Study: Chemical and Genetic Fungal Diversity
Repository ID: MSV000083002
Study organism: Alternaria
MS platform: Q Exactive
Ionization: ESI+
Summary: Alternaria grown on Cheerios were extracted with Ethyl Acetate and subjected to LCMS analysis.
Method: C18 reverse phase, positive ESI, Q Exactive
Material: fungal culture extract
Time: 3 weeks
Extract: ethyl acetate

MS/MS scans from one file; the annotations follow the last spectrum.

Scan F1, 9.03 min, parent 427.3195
394.3220 100
382.3176 187
382.1544 52
381.3142 999 C27H41O+ (CH2O2 lost)
214.1071 69
175.1115 68 C12H15O+
173.0959 49 C12H13O+
161.1322 96 C12H17+
161.0958 107 C11H13O+
159.1165 56 C12H15+
149.1322 49 C11H17+
149.0959 49 C10H13O+
147.1165 70 C11H15+
147.0801 45 C10H11O+
145.1009 66 C11H13+
135.1166 64 C10H15+
133.1009 86 C10H13+
131.0852 45 C10H11+
123.1166 67 C9H15+
123.0803 45 C8H11O+
121.1010 73 C9H13+
119.0853 61 C9H11+
109.1010 103 C8H13+
109.0646 110 C7H9O+
107.0853 95 C8H11+
105.0697 71 C8H9+
97.1010 51 C7H13+
97.0647 118 C6H9O+
95.0854 147 C7H11+
93.0697 75 C7H9+
83.0854 249 C6H11+
81.0698 164 C6H9+
69.0699 779 C5H9+
67.0542 57 C5H7+
57.0701 148 C4H9+
55.0545 70 C4H7+
Scan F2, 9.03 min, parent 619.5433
619.5455 247 C43H71O2+ (precursor)
601.5325 196 C43H69O+ (H2O lost)
229.1945 176 C17H25+
217.1945 180 C16H25+
215.1790 150 C16H23+
203.1790 309 C15H23+
201.1633 164 C15H21+
189.1634 359 C14H21+
187.1478 191 C14H19+
177.1634 246 C13H21+
175.1477 347 C13H19+
173.1321 252 C13H17+
163.1477 480 C12H19+
161.1321 411 C12H17+
159.1165 243 C12H15+
153.1270 324 C10H17O+
149.1322 648 C11H17+
147.1165 390 C11H15+
145.1009 161 C11H13+
137.1323 155 C10H17+
135.1165 704 C10H15+
133.1009 370 C10H13+
127.1115 348 C8H15O+
123.1165 479 C9H15+
121.1009 834 C9H13+
119.0853 334 C9H11+
109.1010 999 C8H13+
107.0853 555 C8H11+
105.0696 198 C8H9+
95.0853 952 C7H11+
93.0697 378 C7H9+
83.0853 149 C6H11+
81.0697 628 C6H9+
71.0490 168 C4H7O+
69.0698 172 C5H9+
67.0542 145 C5H7+
Scan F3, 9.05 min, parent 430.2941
430.2937 142 C26H40NO4+ (precursor)
413.2868 148
412.2834 859 C26H38NO3+ (H2O lost)
395.2766 28
394.2729 172 C26H36NO2+ (2 H2O lost)
388.2838 55 C24H38NO3+ (C2H2O lost)
384.2887 48 C25H38NO2+ (CH2O2 lost)
358.2368 132 C22H32NO3+ from *C1C=CC2CC(C)CC(C)C2C1C(=O)c1c(O)c(C(C)CC)n(C)c1O
355.2132 44
340.2260 113 C22H30NO2+ (C4H10O2 lost)
316.2260 66 C20H30NO2+ (C6H10O2 lost)
285.1847 29 C19H25O2+ (C7H15NO2 lost)
261.1846 38 C17H25O2+ from *C(=O)C1C2C(C)CC(C)CC2C=CC1C1(C)OC1C
243.1737 43 C17H23O+ (C9H17NO3 lost)
231.1737 41 C16H23O+ (C10H17NO3 lost)
225.1634 58 C17H21+
224.1638 32 C13H22NO2+
217.1944 43 C16H25+
215.1102 61
214.1069 999 C10H16NO4+
213.1634 56 C16H21+
196.1330 69 C11H18NO2+
196.0962 73 C10H14NO3+ from *C(=O)c1c(O)c(C(C)CC)n(C)c1O
182.1172 247 C10H16NO2+
171.1173 31 C13H15+
170.1172 296 C9H16NO2+ from *c1c(O)c(C(C)CC)n(C)c1O
163.1477 63 C12H19+
161.1321 100 C12H17+
147.1165 25 C11H15+
145.1010 33 C11H13+
143.0852 32 C11H11+
119.0853 42 C9H11+
109.1011 28 C8H13+
105.0697 37 C8H9+
95.0853 37 C7H11+
69.0698 29 C5H9+
Scan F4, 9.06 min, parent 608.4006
608.3992 528 C31H54N5O7+ (precursor)
554.4916 146
482.3043 102
481.3011 799 C24H41N4O6+ (C7H13NO lost)
465.1300 85
453.3063 790 C23H41N4O5+ (C8H13NO2 lost)
368.2538 136 C19H34N3O4+
340.2223 117 C17H30N3O4+
279.2314 95 C18H31O2+
278.2469 199 C18H32NO+
277.2163 90 C18H29O2+
276.2680 368 C19H34N+
271.1648 148 C13H23N2O4+
259.2416 107 C19H31+
213.1596 158 C11H21N2O2+
212.1280 112 C11H18NO3+
194.1173 999 C11H16NO2+
175.1073 153 C7H15N2O3+
157.0969 407 C7H13N2O2+
147.1165 93 C11H15+
135.1167 103 C10H15+
121.1009 95 C9H13+
114.0548 528 C5H8NO2+
109.1010 119 C8H13+
107.0854 94 C8H11+
105.0699 85 C8H9+
100.1120 186 C6H14N+
95.0854 253 C7H11+
93.0698 98 C7H9+
86.0599 146 C4H8NO+
83.0854 101 C6H11+
81.0698 237 C6H9+
79.0541 84 C6H7+
69.0699 165 C5H9+
67.0543 172 C5H7+
58.0653 209 C3H8N+
Scan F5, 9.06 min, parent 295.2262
295.2266 273 C18H31O3+ (precursor)
277.2157 999 C18H29O2+ (H2O lost)
263.2365 552
245.2260 644
179.1427 523 C12H19O+ (C6H12O2 lost)
175.1479 182 C13H19+ (C5H12O3 lost)
163.1478 185 C12H19+ (C6H12O3 lost)
161.1322 407 C12H17+ (C6H14O3 lost)
151.1115 470 C10H15O+ (C8H16O2 lost)
149.1322 350 C11H17+ (C7H14O3 lost)
147.1166 335 C11H15+ (C7H16O3 lost)
135.1166 503 C10H15+ (C8H16O3 lost)
133.1010 429 C10H13+ (C8H18O3 lost)
125.0959 255 C8H13O+ (C10H18O2 lost)
123.1166 233 C9H15+ (C9H16O3 lost)
121.1010 455 C9H13+ (C9H18O3 lost)
119.0854 287 C9H11+ (C9H20O3 lost)
111.1166 193 C8H15+ (C10H16O3 lost)
111.0802 218 C7H11O+ (C11H20O2 lost)
109.1010 459 C8H13+ (C10H18O3 lost)
107.0854 405 C8H11+ (C10H20O3 lost)
105.0697 234 C8H9+ (C10H22O3 lost)
99.0803 643 C6H11O+ (C12H20O2 lost)
97.1010 586 C7H13+ (C11H18O3 lost)
97.0646 176 C6H9O+ (C12H22O2 lost)
95.0854 756 C7H11+
93.0697 519 C7H9+
91.0540 203 C7H7+
83.0854 659 C6H11+
81.0698 758 C6H9+
79.0541 269 C6H7+
71.0855 606 C5H11+
69.0699 593 C5H9+
67.0542 490 C5H7+
57.0701 218 C4H9+
55.0545 295 C4H7+
Scan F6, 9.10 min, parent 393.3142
393.3136 578 C28H41O+ (precursor)
375.3036 296 C28H39+ (H2O lost)
305.2257 92 C23H29+ (C5H12O lost)
291.2101 63 C22H27+ (C6H14O lost)
269.1888 60 C19H25O+ (C9H16 lost)
268.1808 137 C19H24O+•
267.1737 225 C19H23O+ (C9H18 lost)
251.1789 121 C19H23+ (C9H18O lost)
249.1633 135 C19H21+ (C9H20O lost)
241.1582 83 C17H21O+ (C11H20 lost)
239.1429 62 C17H19O+ (C11H22 lost)
227.1425 121 C16H19O+ (C12H22 lost)
225.1632 92 C17H21+ (C11H20O lost)
223.1482 87 C17H19+ (C11H22O lost)
215.1429 61 C15H19O+ (C13H22 lost)
213.1632 105 C16H21+ (C12H20O lost)
209.1321 90 C16H17+ (C12H24O lost)
197.1320 59 C15H17+ (C13H24O lost)
182.1173 303
173.0958 65 C12H13O+
157.1008 77 C12H13+
150.0264 55
149.0230 98
145.1009 52 C11H13+
143.0854 64 C11H11+
125.1323 118 C9H17+
123.1166 53 C9H15+
109.1010 125 C8H13+
107.0854 56 C8H11+
95.0854 188 C7H11+
83.0854 341 C6H11+
81.0698 131 C6H9+
69.0698 999 C5H9+
67.0543 57 C5H7+
57.0701 207 C4H9+
55.0545 52 C4H7+
Scan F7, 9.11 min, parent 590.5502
327.3080 34
326.3045 299 C20H40NO2+
309.3004 98
308.2941 999 C20H38NO+
277.2158 26
276.2680 24
121.1010 21 C9H13+
109.1011 23
95.0854 35 C7H11+
83.0853 25 C6H11+
81.0698 39 C6H9+
69.0699 25
67.0543 26
62.0602 257
Scan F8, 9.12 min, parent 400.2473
400.2446 373 C24H34NO4+ (precursor)
382.2345 188
372.2519 59
356.2216 56
338.2109 50 C22H28NO2+ (C2H6O2 lost)
332.1849 71 C19H26NO4+ (C5H8 lost)
229.1947 64
202.1669 103
201.1634 999 C15H21+ (C9H13NO4 lost)
200.0915 123
196.0965 366 C10H14NO3+
188.0551 120
182.0810 82 C9H12NO3+
178.0860 158 C10H12NO2+
173.1323 69 C13H17+
163.1478 66 C12H19+
161.1323 50 C12H17+
159.1165 132 C12H15+
156.0652 58 C7H10NO3+
152.0703 65 C8H10NO2+
152.0339 69 C7H6NO3+
149.1322 50
145.1009 289 C11H13+
144.0654 59
133.1010 66 C10H13+
131.0853 70 C10H11+
121.1010 75 C9H13+
119.0854 85 C9H11+
109.1011 72 C8H13+
107.0854 188 C8H11+
105.0697 218 C8H9+
95.0853 94 C7H11+
93.0698 86 C7H9+
84.0443 131 C4H6NO+
81.0698 115 C6H9+
79.0541 77 C6H7+
Scan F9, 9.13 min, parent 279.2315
279.2311 565 C18H31O2+ (precursor)
261.2203 73 C18H29O+ (H2O lost)
223.1687 48 C14H23O2+ (C4H8 lost)
219.0557 73
209.1534 60 C13H21O2+ (C5H10 lost)
195.1379 51 C12H19O2+ (C6H12 lost)
191.1427 48 C13H19O+ (C5H12O lost)
187.1481 50
173.1323 105
163.1479 47 C12H19+ (C6H12O2 lost)
161.1325 53 C12H17+ (C6H14O2 lost)
159.1165 54
151.1478 68 C11H19+ (C7H12O2 lost)
149.1324 71 C11H17+ (C7H14O2 lost)
149.0229 144
147.1166 61 C11H15+ (C7H16O2 lost)
140.0339 63
137.1323 209 C10H17+ (C8H14O2 lost)
135.1165 96 C10H15+ (C8H16O2 lost)
133.1013 56 C10H13+ (C8H18O2 lost)
131.0854 61 C10H11+ (C8H20O2 lost)
123.1166 299 C9H15+ (C9H16O2 lost)
123.0802 48 C8H11O+ (C10H20O lost)
121.1009 118 C9H13+ (C9H18O2 lost)
109.1010 446 C8H13+ (C10H18O2 lost)
107.0853 122 C8H11+ (C10H20O2 lost)
99.0803 51 C6H11O+ (C12H20O lost)
97.1010 83 C7H13+ (C11H18O2 lost)
95.0854 999 C7H11+ (C11H20O2 lost)
93.0697 117 C7H9+ (C11H22O2 lost)
83.0854 100 C6H11+ (C12H20O2 lost)
81.0698 991 C6H9+ (C12H22O2 lost)
71.0855 51 C5H11+
69.0698 132 C5H9+
67.0542 663 C5H7+
55.0545 54 C4H7+
Scan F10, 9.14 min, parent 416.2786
416.2764 102 C25H38NO4+ (precursor)
399.2714 178
398.2679 999 C25H36NO3+ (H2O lost)
397.2928 138
380.2581 188 C25H34NO2+ (2 H2O lost)
374.2684 79 C23H36NO3+ (C2H2O lost)
370.2737 57 C24H36NO2+ (CH2O2 lost)
344.2209 135 C21H30NO3+ (C4H8O lost)
326.2107 130 C21H28NO2+ (C4H10O2 lost)
312.1698 84
311.2937 97
302.2112 90 C19H28NO2+ (C6H10O2 lost)
225.1632 57 C17H21+ (C8H17NO4 lost)
215.1104 148
214.1070 318 C10H16NO4+
213.1632 76 C16H21+
201.1633 58 C15H21+
200.0914 927 C9H14NO4+
199.1461 58
182.1173 88 C10H16NO2+
182.0808 66 C9H12NO3+
171.1192 68
170.1172 105 C9H16NO2+
168.1016 275 C9H14NO2+
163.1477 110 C12H19+
161.1322 133 C12H17+
156.1016 290 C8H14NO2+
147.1168 69 C11H15+
145.1012 64 C11H13+
134.0961 57
119.0854 207 C9H11+
109.1009 59 C8H13+
105.0696 56 C8H9+
95.0853 71 C7H11+
81.0697 60 C6H9+
58.0653 206
Scan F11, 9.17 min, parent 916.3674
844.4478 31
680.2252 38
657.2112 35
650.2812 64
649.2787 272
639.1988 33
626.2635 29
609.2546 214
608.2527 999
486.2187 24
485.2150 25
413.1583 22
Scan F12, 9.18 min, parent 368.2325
368.2291 26 C22H30N3O2+ (precursor)
326.3409 28
313.1735 33
312.1700 258 C18H22N3O2+ (C4H8 lost)
301.1731 36
300.1700 318 C17H22N3O2+ (C5H8 lost)
249.0656 22
199.1309 96
198.1275 999 C14H16N+ (C8H14N2O2 lost)
144.0806 217
143.0728 25
132.0806 51
131.0683 51
130.0649 890 C9H8N+
69.0699 101 C5H9+
Scan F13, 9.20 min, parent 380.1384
380.1384 963 C24H18N3O2+ (precursor)
323.1171 96 C22H15N2O+ (C2H3NO lost)
133.0839 50
132.0806 999 C9H10N+
91.0541 449 C7H7+
Scan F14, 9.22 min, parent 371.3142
353.1932 20
148.0683 43
147.0649 999 C6H11O4+
130.0578 31
129.0544 759 C6H9O3+
111.0439 445 C6H7O2+
101.0596 464 C5H9O2+
97.1010 22
83.0490 52
71.0855 229 C5H11+
57.0701 165 C4H9+ from *CCCC
55.0544 63 C4H7+
Scan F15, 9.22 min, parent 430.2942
430.2941 124 C26H40NO4+ (precursor)
413.2867 129
412.2834 801 C26H38NO3+ (H2O lost)
395.2762 26
394.2730 175 C26H36NO2+ (2 H2O lost)
388.2837 52 C24H38NO3+ (C2H2O lost)
384.2888 50 C25H38NO2+ (CH2O2 lost)
358.2368 119 C22H32NO3+ from *C1C=CC2CC(C)CC(C)C2C1C(=O)c1c(O)c(C(C)CC)n(C)c1O
355.2136 43
340.2263 112 C22H30NO2+ (C4H10O2 lost)
316.2260 74 C20H30NO2+ (C6H10O2 lost)
285.1843 26 C19H25O2+ (C7H15NO2 lost)
261.1846 40 C17H25O2+ from *C(=O)C1C2C(C)CC(C)CC2C=CC1C1(C)OC1C
243.1740 36 C17H23O+ (C9H17NO3 lost)
231.1741 33 C16H23O+ (C10H17NO3 lost)
225.1633 60 C17H21+
224.1638 32 C13H22NO2+
217.1946 42 C16H25+
215.1104 56
214.1069 999 C10H16NO4+
213.1633 61 C16H21+
201.1633 26 C15H21+
196.1330 60 C11H18NO2+
196.0964 72 C10H14NO3+ from *C(=O)c1c(O)c(C(C)CC)n(C)c1O
182.1172 268 C10H16NO2+
171.1178 30
170.1172 309 C9H16NO2+ from *c1c(O)c(C(C)CC)n(C)c1O
163.1478 61 C12H19+
161.1321 102 C12H17+
147.1165 24 C11H15+
145.1010 34 C11H13+
143.0851 33 C11H11+
119.0853 39 C9H11+
107.0854 25 C8H11+
105.0697 33 C8H9+
95.0854 28 C7H11+
Scan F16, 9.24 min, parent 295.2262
295.2255 212 C18H31O3+ (precursor)
278.2192 109
277.2157 999 C18H29O2+ (H2O lost)
259.2047 131 C18H27O+ (2 H2O lost)
241.1945 103 C18H25+ (3 H2O lost)
189.1117 149
179.1428 460 C12H19O+ (C6H12O2 lost)
163.1114 155 C11H15O+ (C7H16O2 lost)
161.1322 261 C12H17+ (C6H14O3 lost)
151.1115 427 C10H15O+ (C8H16O2 lost)
149.1322 186 C11H17+ (C7H14O3 lost)
147.1165 203 C11H15+ (C7H16O3 lost)
145.1012 92 C11H13+ (C7H18O3 lost)
135.1166 300 C10H15+ (C8H16O3 lost)
133.1009 193 C10H13+ (C8H18O3 lost)
125.0959 227 C8H13O+ (C10H18O2 lost)
121.1010 284 C9H13+ (C9H18O3 lost)
119.0853 152 C9H11+ (C9H20O3 lost)
111.0802 121 C7H11O+ (C11H20O2 lost)
109.1010 233 C8H13+ (C10H18O3 lost)
107.0854 318 C8H11+ (C10H20O3 lost)
105.0698 159 C8H9+ (C10H22O3 lost)
99.0803 564 C6H11O+ (C12H20O2 lost)
97.1010 289 C7H13+ (C11H18O3 lost)
95.0854 362 C7H11+
95.0490 120 C6H7O+
93.0697 404 C7H9+
91.0540 129 C7H7+
83.0854 250 C6H11+
81.0698 396 C6H9+
79.0541 187 C6H7+
71.0855 531 C5H11+
69.0699 266 C5H9+
67.0543 332 C5H7+
57.0701 129 C4H9+
55.0545 153 C4H7+
Scan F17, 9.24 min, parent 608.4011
608.4005 528 C31H54N5O7+ (precursor)
482.3037 100
481.3009 746 C24H41N4O6+ (C7H13NO lost)
454.3099 99
453.3062 800 C23H41N4O5+ (C8H13NO2 lost)
368.2536 127 C19H34N3O4+
340.2222 118 C17H30N3O4+
327.1983 40
293.2106 226 C18H29O3+
283.1645 56 C14H23N2O4+
271.1647 153 C13H23N2O4+
255.1699 58 C13H23N2O3+
224.1639 50 C13H22NO2+
213.1594 167 C11H21N2O2+
212.1277 118 C11H18NO3+
211.1312 43
210.1849 130 C13H24NO+
195.1210 59
194.1172 999 C11H16NO2+
184.1326 41 C10H18NO2+
182.1173 61 C10H16NO2+
175.1075 152 C7H15N2O3+
166.1221 56 C10H16NO+
157.0968 371 C7H13N2O2+
114.0548 516 C5H8NO2+
109.1010 58 C8H13+
100.1119 194 C6H14N+
95.0853 98 C7H11+
93.0697 37
86.0598 111 C4H8NO+
83.0854 42 C6H11+
81.0697 95 C6H9+
70.0650 45 C4H8N+
69.0698 68 C5H9+
67.0543 72 C5H7+
58.0653 225 C3H8N+
Scan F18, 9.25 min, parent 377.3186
377.3194 810 C28H41+ (precursor)
307.2422 37
293.2257 93 C22H29+ (C6H12 lost)
275.1266 59
253.1947 130 C19H25+ (C9H16 lost)
252.1861 129 C19H24+•
251.1786 209 C19H23+ (C9H18 lost)
225.1638 43 C17H21+ (C11H20 lost)
211.1479 71 C16H19+ (C12H22 lost)
209.1319 38
199.1476 65 C15H19+ (C13H22 lost)
197.1324 78 C15H17+ (C13H24 lost)
185.1324 36
183.1169 81 C14H15+ (C14H26 lost)
171.1166 46 C13H15+
159.1165 132 C12H15+
157.1010 231 C12H13+
156.1384 61
155.0852 44 C12H11+
153.0544 167
145.1011 41 C11H13+
125.1323 109 C9H17+
123.1166 73 C9H15+
121.1011 47 C9H13+
109.1011 102 C8H13+
107.0853 56 C8H11+
102.0912 45
97.1010 36
95.0854 92 C7H11+
83.0854 281 C6H11+
81.0698 190 C6H9+
70.0732 37
69.0699 999 C5H9+
67.0543 50 C5H7+
57.0701 268 C4H9+
55.0545 50 C4H7+

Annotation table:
F1 (427.3195): Composition C28H43O3+; not identified further. Likely class: Steroids and steroid derivatives.
F2 (619.5433): Level 4: C43H71O2+.
F3 (430.2941): [M+H]+ of C26H39NO4; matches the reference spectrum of CCC(C)c1c(O)c(C(=O)C2C3C(C)CC(C)CC3C=CC2C2(C)OC2C)c(O)n1C.
F4 (608.4006): Likely formula C31H53N5O7 ([M+H]+, ion C31H54N5O7+). Likely class: Peptidomimetics. (p = 0.97).
Candidates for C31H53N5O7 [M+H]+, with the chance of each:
CCC(C)C1NC(=O)C2CCCN2C(=O)C(C(C)CC)OC(=O)CCNC(=O)C(C)N(C)C(=O)C(C(C)CC)N(C)C1=O (0.10)
CCC(C)C1N=C(O)C2CCCN2C(=O)C(CC(C)C)OC(=O)CCN=C(O)C(C)N(C)C(=O)C(C(C)CC)N(C)C1=O (0.06)
not listed (0.84)
F5 (295.2262): Composition C18H31O3+; not identified further. (p = 1.00)
F6 (393.3142): Composition C28H41O+; not identified further. Likely class: Steroids and steroid derivatives.
F7 (590.5502): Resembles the [M+H-H2O]+ spectrum of Cer 36:2;O2 (m/z 546.5245); the precursor differs by +C2H4O. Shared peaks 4, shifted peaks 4. Ion formula C38H72NO3+. Treat the relationship as a lead only.
F8 (400.2473): C24H33NO4, seen as [M+H]+. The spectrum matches Altersetin, OC1=NC(C(C)O)C(=O)C1=C(O)C1(C)C(C=CC=CC)C=CC2CC(C)CCC21 (MSI level 2). The isomer CC=CC=CC1C=CC2CC(C)CCC2C1(C)C(=O)c1c(O)[nH]c(C(C)O)c1O fits about as well. Compound class: Organoheterocyclic compounds / Pyrrolines.
F9 (279.2315): Composition C18H31O2+; not identified further. Likely class: Fatty Acyls.
F10 (416.2786): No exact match. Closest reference: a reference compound, CCC(C)c1c(O)c(C(=O)C2C3C(C)CC(C)CC3C=CC2C2(C)OC2C)c(O)n1C ([M+H]+ 430.2952), shifted by -14.0157 (-CH2). (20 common, 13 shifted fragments) Ion C25H38NO4+, neutral C25H37NO4. Likely change: one CH2 fewer (demethylated form or lower homolog). Treat the relationship as a lead only.
F11 (916.3674): Unknown.
F12 (368.2325): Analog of Tryprostatin B (CC(C)=CCc1[nH]c2ccccc2c1CC1NC(=O)C2CCCN2C1=O); mass difference +16.0313, +CH4. (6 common, 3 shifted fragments) Likely C22H29N3O2, observed as [M+H]+. The link is tentative.
F13 (380.1384): Composition C24H18N3O2+; not identified further. Likely class: Pyrimidodiazepines. (p = 0.99)
F14 (371.3142): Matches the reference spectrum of Di(2-ethylhexyl) adipate. Formula C22H42O4, ion [M+H]+, structure CCCCC(CC)COC(=O)CCCCC(=O)OCC(CC)CCCC. Compound class: Fatty Acyls.
F15 (430.2942): C26H39NO4, [M+H]+, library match (level 2). SMILES CCC(C)c1c(O)c(C(=O)C2C3C(C)CC(C)CC3C=CC2C2(C)OC2C)c(O)n1C
F16 (295.2262): Composition C18H31O3+; not identified further. Likely class: Fatty Acyls. (p = 1.00)
F17 (608.4011): Likely formula C31H53N5O7 ([M+H]+, ion C31H54N5O7+). Likely class: Peptidomimetics.
Candidates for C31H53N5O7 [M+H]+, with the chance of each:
CCC(C)C1NC(=O)C2CCCN2C(=O)C(C(C)CC)OC(=O)CCNC(=O)C(C)N(C)C(=O)C(C(C)CC)N(C)C1=O (0.07)
CCC(C)C1N=C(O)C2CCCN2C(=O)C(CC(C)C)OC(=O)CCN=C(O)C(C)N(C)C(=O)C(C(C)CC)N(C)C1=O (0.06)
not listed (0.87)
F18 (377.3186): Composition C28H41+; not identified further. Likely class: Steroids and steroid derivatives. (p = 1.00)
